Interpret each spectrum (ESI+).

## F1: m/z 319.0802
High [> 50 %]	195.028 [C9H7O5+ loss of C7H8O2]
Mid [15–50 %]	125.059 [C7H9O2+ loss of C9H6O5], 169.049 [C8H9O4+ loss of C8H6O3], 319.080 [C16H15O7+ precursor]
Low [≤ 15 %]	151.039 [C8H7O3+ loss of C8H8O4], 163.072, 196.032, 217.049, 237.039, 259.059 [C14H11O5+ loss of C2H4O2], 272.080, 273.075 [C15H13O5+ loss of CH2O2], 301.069 [C16H13O6+ loss of H2O], 303.085
Result: Likely formula C16H14O7 ([M+H]+, ion C16H15O7+). (p = 0.95). Retention time: 3.5 min.

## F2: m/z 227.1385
High [> 50 %]	86.096 [C5H12N+ loss of C6H7NO3], 227.140 [C11H19N2O3+ precursor]
Mid [15–50 %]	114.055 [C5H8NO2+ loss of C6H11NO], 167.070 [C9H11O3+ loss of C2H8N2]
Low [≤ 15 %]	86.060 [C4H8NO+ loss of C7H11NO2], 107.085 [C8H11+ loss of C3H8N2O3], 114.091 [C6H12NO+ loss of C5H7NO2], 125.096 [C8H13O+ loss of C3H6N2O2], 135.117 [C10H15+ loss of CH4N2O3], 151.072, 163.073, 165.088, 181.134 [C10H17N2O+ loss of CH2O2], 209.080
Result: Ion formula probably C11H19N2O3+. This ion alone may not settle the call. (p = 0.50). Retention time: 3.4 min.

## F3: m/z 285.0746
High [> 50 %]	285.075 [C16H13O5+ precursor]
Mid [15–50 %]	203.033 [C11H7O4+ loss of C5H6O], 221.044 [C11H9O5+ loss of C5H4], 257.080 [C15H13O4+ loss of CO]
Low [≤ 15 %]	151.039 [C8H7O3+ loss of C8H6O2], 204.037, 211.075 [C14H11O2+ loss of C2H2O3], 222.047, 229.085 [C14H13O3+ loss of C2O2], 239.069 [C15H11O3+ loss of CH2O2], 242.057, 258.083, 270.052, 271.059 [C15H11O5+ loss of CH2]
Result: Composition C16H13O5+; not identified further. (p = 1.00). Retention time: 3.6 min.

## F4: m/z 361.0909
High [> 50 %]	209.044 [C10H9O5+ loss of C8H8O3]
Mid [15–50 %]	273.075 [C15H13O5+ loss of C3H4O3]
Low [≤ 15 %]	125.059, 151.072, 167.070 [C9H11O3+ loss of C9H6O5], 191.033 [C10H7O4+ loss of C8H10O4], 195.028 [C9H7O5+ loss of C9H10O3], 210.047, 233.044, 237.039 [C11H9O6+ loss of C7H8O2], 274.078, 297.075, 315.085, 343.080
Result: Composition C18H17O8+; not identified further. (p = 1.00). Retention time: 3.2 min.

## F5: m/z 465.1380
High [> 50 %]	285.075 [C16H13O5+ loss of C6H12O6], 303.085 [C16H15O6+ loss of C6H10O5]
Mid [15–50 %]	259.096 [C15H15O4+]
Low [≤ 15 %]	81.033, 85.028 [C4H5O2+], 109.028, 127.039, 213.090, 229.085 [C14H13O3+], 241.085, 257.080 [C15H13O4+], 273.075 [C15H13O5+ loss of C7H12O6], 286.078, 304.089
Result: Likely formula C22H24O11 ([M+H]+, ion C22H25O11+). (p = 0.98). Retention time: 3.6 min.

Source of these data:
Organism: Alternaria
MS platform: Q Exactive
Time: 3 weeks
Method: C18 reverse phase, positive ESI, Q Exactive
Extract: ethyl acetate
Material: fungal culture extract
Data set: Chemical and Genetic Fungal Diversity
Tags: LCMS, ALTERNARIA
